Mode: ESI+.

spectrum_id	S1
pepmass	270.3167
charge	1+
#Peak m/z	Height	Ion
91.054	5
100.111	5	C6H14N+
102.126	4	C6H16N+
109.101	4
184.203	4	C12H26N+ loss of C6H14
186.095	3
186.221	74	C12H28N+ loss of C6H12
187.226	9
270.315	100	precursor
Result: The ion is C18H40N+. Likely class: Organonitrogen compounds. It comes off at 6.1 min.

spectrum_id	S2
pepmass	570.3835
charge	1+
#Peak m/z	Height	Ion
136.075	29	C8H10NO+
137.058	5
159.120	10
179.070	27	C10H11O3+
187.146	7	C14H19+
196.095	100
197.099	14
201.163	7	C15H21+
211.147	13	C16H19+
215.178	10	C16H23+
229.196	7
234.119	5
321.257	22	C24H33+
339.268	32	C24H35O+
340.270	11
431.246	7
437.267	6
502.327	6
534.354	45
535.358	9
567.221	6
567.386	5
Result: Level 3: related to the [M+H]+ ion of Tyr-DCA, CC(CCC(=O)NC(Cc1ccc(O)cc1)C(=O)O)C1CCC2C3CCC4CC(O)CCC4(C)C3CC(O)C12C, with +CH2 (+14.0157 Da). So [M+H]+ of C34H51NO6. The link is tentative. It comes off at 6.1 min.

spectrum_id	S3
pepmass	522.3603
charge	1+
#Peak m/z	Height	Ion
104.105	15	C5H14NO+
120.079	71	C8H10N+
121.084	9
135.115	18	C10H15+
136.072	12
147.115	12	C11H15+
161.131	15	C12H17+
166.085	100	C9H12NO2+
167.089	11
182.080	11	C9H12NO3+
184.072	19	C9H12O4+•
199.146	8	C15H19+
211.150	9
213.163	14	C16H21+
215.180	19
227.179	12	C17H23+
321.261	23
339.270	33
340.272	13
504.347	29
505.355	14
522.358	11	precursor
Result: The ion is C33H48NO4+. Likely class: Steroids and steroid derivatives. It comes off at 6.3 min.

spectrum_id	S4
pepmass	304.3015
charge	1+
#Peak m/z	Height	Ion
91.053	100	C7H7+
92.056	10
93.069	4
212.238	27
213.241	5
304.297	13	precursor
Result: [M]+ of C21H38N: Benzododecinium, CCCCCCCCCCCC[N+](C)(C)Cc1ccccc1, or an isomer much like it. Likely class: Benzene and substituted derivatives. It comes off at 6.3 min.
Candidates for C21H38N [M]+, with the chance of each: Benzododecinium, CCCCCCCCCCCC[N+](C)(C)Cc1ccccc1, p=0.96; other, p=0.04

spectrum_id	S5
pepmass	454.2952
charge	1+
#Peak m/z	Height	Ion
71.084	8	C5H11+
81.069	3
83.084	4
95.084	6	C7H11+
97.100	4
98.984	7	H4O4P+
109.100	5	C8H13+
123.115	5	C9H15+
155.009	10	C3H8O5P+
239.251	3
282.276	15	C18H36NO+
283.285	5
311.185	9
313.273	100
314.275	19
317.207	8	C20H29O3+
454.298	3
Result: [M+H]+ of LPE 16:0, C21H44NO7P (rule-based lipid annotation). It comes off at 6.4 min.

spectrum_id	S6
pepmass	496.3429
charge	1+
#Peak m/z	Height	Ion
86.095	11
90.977	6
97.074	3
104.106	37	C5H14NO+
124.037	13
124.998	6	C2H6O4P+
175.147	3
177.092	4
184.072	100	C5H15NO4P+
185.074	5
187.144	5
209.082	3
217.802	3
233.147	3
239.231	3
258.111	3
313.275	3
334.229	4
427.287	3
478.087	3
478.327	6	C24H49NO6P+ loss of H2O
496.342	11
Result: Fragments are those of a lysophosphatidylcholine. Mass fits LPC 16:0, C24H50NO7P, as [M+H]+. It comes off at 6.5 min.

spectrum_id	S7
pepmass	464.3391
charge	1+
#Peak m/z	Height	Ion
81.068	4
83.084	6	C6H11+
91.052	3
95.084	4	C7H11+
119.049	11	C8H7O+
119.084	2
121.063	2
121.101	4
122.102	3
123.044	22	C7H7O2+
136.074	100	C8H10NO+
137.077	9
147.043	13	C9H7O2+
147.117	3
148.046	3
165.053	56	C9H9O3+
166.056	11
182.080	40	C9H12NO3+
183.083	8
247.236	2
406.270	2
427.278	3
Result: The ion is C27H46NO5+. Likely class: Carboxylic acids and derivatives. It comes off at 6.6 min.

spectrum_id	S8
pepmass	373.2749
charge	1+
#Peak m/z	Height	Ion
58.960	60
81.068	35	C6H9+
83.084	20	C6H11+
90.053	50
93.068	31
95.059	25
95.084	32	C7H11+
97.064	100	C6H9O+
97.100	22	C7H13+
105.069	18	C8H9+
107.084	21	C8H11+
109.063	83	C7H9O+
119.082	25
121.100	45	C9H13+
123.079	19	C8H11O+
131.085	19	C10H11+
133.100	22	C10H13+
135.117	24
147.118	18
159.117	31	C12H15+
229.921	17
247.931	33
Result: The ion is C24H37O3+. Likely class: Steroids and steroid derivatives. It comes off at 6.6 min.

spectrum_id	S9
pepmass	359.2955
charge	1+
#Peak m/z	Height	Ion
79.054	28	C6H7+
81.068	25	C6H9+
91.053	15
93.069	58	C7H9+
95.085	60	C7H11+
105.069	15	C8H9+
107.085	71	C8H11+
109.101	58	C8H13+
119.085	30	C9H11+
121.100	77	C9H13+
123.116	22	C9H15+
133.101	51	C10H13+
135.115	100	C10H15+
145.100	21	C11H13+
147.115	23	C11H15+
149.131	61	C11H17+
161.130	31
163.110	18	C11H15O+
163.146	33	C12H19+
175.148	19	C13H19+
195.140	14
249.181	15
Result: Lithocholic acid, C24H40O3, [M+H-H2O]+, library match (level 2). SMILES CC(CCC(=O)O)C1CCC2C3CCC4CC(O)CCC4(C)C3CCC12C. Class: Lipids and lipid-like molecules > Steroids and steroid derivatives. It comes off at 6.8 min.

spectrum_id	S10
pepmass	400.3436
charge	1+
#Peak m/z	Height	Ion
85.027	100	C4H5O2+
86.032	9
95.083	12
97.064	6	C6H9O+
107.084	16	C8H11+
109.100	11	C8H13+
133.100	7	C10H13+
135.118	11
144.103	8
145.097	5
147.115	5	C11H15+
149.131	12	C11H17+
151.146	5	C11H19+
158.103	5
185.136	7
203.174	6
213.164	6
217.196	6
323.272	5
341.264	8	C20H37O4+ loss of C3H9N
359.291	11
400.340	11	precursor
Result: The ion is C23H46NO4+. Likely class: Fatty Acyls. It comes off at 6.8 min.

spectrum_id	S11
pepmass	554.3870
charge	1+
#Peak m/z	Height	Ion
107.086	5
109.099	6
120.080	61	C8H10N+
145.100	4	C11H13+
147.116	5	C11H15+
149.135	5
180.101	100	C10H14NO2+
181.104	12
199.145	4
201.164	5
213.163	5	C16H21+
215.183	4
225.162	5	C17H21+
229.158	9	C16H21O+
239.179	5
297.221	7
321.258	25
322.261	5
339.267	35	C24H35O+
340.270	10
518.363	25
519.367	8
Result: Likely formula C34H51NO5 ([M+H]+, ion C34H52NO5+). Likely class: Steroids and steroid derivatives. It comes off at 6.8 min.
Candidates for C34H51NO5 [M+H]+, with the chance of each: COC(=O)C(Cc1ccccc1)NC(=O)CCC(C)C1CCC2C3C(O)CC4CC(O)CCC4(C)C3CCC12C, p=0.21; COC(=O)C(Cc1ccccc1)NC(=O)CCC(C)C1CCC2C3CCC4CC(O)CCC4(C)C3CC(O)C12C (in silico), p=0.11; COC(=O)C(Cc1ccccc1)NC(=O)CCC(C)C1CCC2C3CC(O)C4CC(O)CCC4(C)C3CCC12C, p=0.08; other, p=0.60

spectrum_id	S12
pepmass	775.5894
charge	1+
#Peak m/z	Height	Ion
359.293	15	C24H39O2+
360.297	4
399.287	100	C26H39O3+
400.290	30
401.292	4
557.414	2
755.530	5
756.536	3
773.542	2
Result: The ion is C48H80NaO6+. Likely class: Steroids and steroid derivatives. It comes off at 6.9 min.

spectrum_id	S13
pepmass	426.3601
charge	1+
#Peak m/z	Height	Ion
60.080	3
81.067	4
83.085	6	C6H11+
84.078	4
85.027	100	C4H5O2+
86.031	9
95.084	10	C7H11+
109.099	4	C8H13+
111.076	3
121.100	7	C9H13+
135.118	3
144.102	14
151.072	3
161.134	4
179.105	3
201.159	3
247.245	4
265.251	4	C18H33O+
367.284	7
368.287	3
415.253	4
426.354	37	precursor
Result: [M+H]+ of CAR 18:1, C25H47NO4 (rule-based lipid annotation). It comes off at 7.0 min.

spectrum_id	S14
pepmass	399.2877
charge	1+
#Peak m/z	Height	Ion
81.069	25
95.084	32	C7H11+
107.085	23	C8H11+
109.100	21	C8H13+
121.101	40	C9H13+
135.117	50
147.117	23
149.132	72	C11H17+
151.110	23	C10H15O+
163.147	38	C12H19+
189.165	31
195.138	43	C12H19O2+
203.177	23	C15H23+
209.153	30	C13H21O2+
229.193	28	C17H25+
245.225	27	C18H29+
249.184	24	C16H25O2+
323.272	100	C24H35+ loss of H5NaO3
324.276	23
341.285	32
359.293	92	C24H39O2+ loss of HNaO
360.300	30
Result: Lithocholic acid, C24H40O3, [M+Na]+, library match (level 2). SMILES C1(O)CCC2(C)C(CCC3C2CCC2(C)C(C(C)CCC(=O)O)CCC32)C1. Compound class: Steroids and steroid derivatives. Possibly an in-source product of S12. It comes off at 7.0 min.

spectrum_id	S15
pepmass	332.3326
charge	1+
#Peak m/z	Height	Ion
58.063	9
65.037	8	C5H5+
89.036	6
91.054	100	C7H7+
92.057	10
184.070	5
240.268	54	C16H34N+ loss of C7H8
241.267	4
307.158	4
332.331	16	precursor
Result: [M]+ of C23H42N: Benzyl-dimethyl-tetradecylammonium, CCCCCCCCCCCCCC[N+](C)(C)Cc1ccccc1, or an isomer much like it. Likely class: Benzene and substituted derivatives. It comes off at 7.0 min.
Candidates for C23H42N [M]+, with the chance of each: Benzyl-dimethyl-tetradecylammonium, CCCCCCCCCCCCCC[N+](C)(C)Cc1ccccc1, p=0.96; other, p=0.04

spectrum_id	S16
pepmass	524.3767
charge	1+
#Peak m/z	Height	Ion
95.084	4	C7H11+
103.053	5	C8H7+
107.083	4	C8H11+
120.080	62	C8H10N+
121.082	5
123.116	5	C9H15+
145.103	4
149.059	8	C9H9O2+
159.116	6	C12H15+
161.131	4	C12H17+
166.086	100	C9H12NO2+
167.086	12
175.153	3
177.128	4
231.205	4
259.209	4
323.276	14
324.276	8
341.281	8	C24H37O+
451.271	7
506.366	9
507.372	4
Result: Level 3: C33H49NO4 | [M+H]+ | CC(CCC(=O)NC(Cc1ccccc1)C(=O)O)C1CCC2C3CCC4CC(O)CCC4(C)C3CCC12C or isomer. It comes off at 7.0 min.

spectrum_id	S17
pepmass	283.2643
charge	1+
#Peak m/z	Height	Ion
67.054	28	C5H7+
69.069	93	C5H9+
71.085	12	C5H11+
77.037	12	C6H5+
79.053	58	C6H7+
81.069	80	C6H9+
83.048	22	C5H7O+
83.085	78	C6H11+
91.053	28	C7H7+
93.069	100	C7H9+
95.084	80	C7H11+
97.064	48	C6H9O+
97.100	49	C7H13+
105.069	16	C8H9+
107.085	67	C8H11+
109.100	33	C8H13+
111.080	22	C7H11O+
121.100	65	C9H13+
125.095	13	C8H13O+
135.116	41	C10H15+
139.109	11
149.132	26	C11H17+
Result: The ion is C18H35O2+. It comes off at 7.2 min.

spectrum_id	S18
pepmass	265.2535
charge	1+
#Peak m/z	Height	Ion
67.054	22	C5H7+
69.068	31	C5H9+
77.039	15	C6H5+
79.053	64	C6H7+
81.069	100	C6H9+
82.071	11
83.084	23	C6H11+
84.089	8
91.052	25
93.069	33	C7H9+
94.072	8
95.085	83	C7H11+
97.063	23	C6H9O+
97.100	16	C7H13+
105.068	8	C8H9+
107.084	56	C8H11+
109.100	22	C8H13+
121.101	61
135.116	13	C10H15+
149.131	31	C11H17+
205.195	9	C15H25+ loss of C3H8O
247.237	9
Result: The ion is C18H33O+. Likely class: Fatty Acyls. It comes off at 7.2 min.

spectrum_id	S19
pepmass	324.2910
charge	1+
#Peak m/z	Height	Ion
62.059	21	C2H8NO+
65.037	5	C5H5+
67.053	63	C5H7+
68.057	6
69.069	21	C5H9+
79.053	31	C6H7+
81.069	100	C6H9+
83.085	9	C6H11+
91.053	29	C7H7+
93.069	35	C7H9+
95.085	87	C7H11+
96.088	6
97.064	7	C6H9O+
98.060	13	C5H8NO+
105.069	19	C8H9+
107.084	18	C8H11+
109.100	30	C8H13+
119.084	16	C9H11+
121.100	10	C9H13+
123.115	7	C9H15+
133.101	13	C10H13+
306.279	19	C20H36NO+ loss of H2O
Result: The ion is C20H38NO2+. It comes off at 7.2 min.

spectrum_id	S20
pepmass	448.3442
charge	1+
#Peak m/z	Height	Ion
77.038	2
103.054	4
120.080	100	C8H10N+
121.084	12
131.047	3
135.115	3
149.058	2
166.086	36	C9H12NO2+
167.090	2
Result: The ion is C27H46NO4+. Likely class: Carboxylic acids and derivatives. It comes off at 7.2 min.

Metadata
Species: Homo sapiens
Acquired on: maXis
Preparation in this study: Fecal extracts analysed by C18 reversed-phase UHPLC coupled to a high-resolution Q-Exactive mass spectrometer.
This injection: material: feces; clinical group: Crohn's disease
Title: IBD Severity Part 2 Human Samples
Tags: Human, IBD, Fecal, Serum
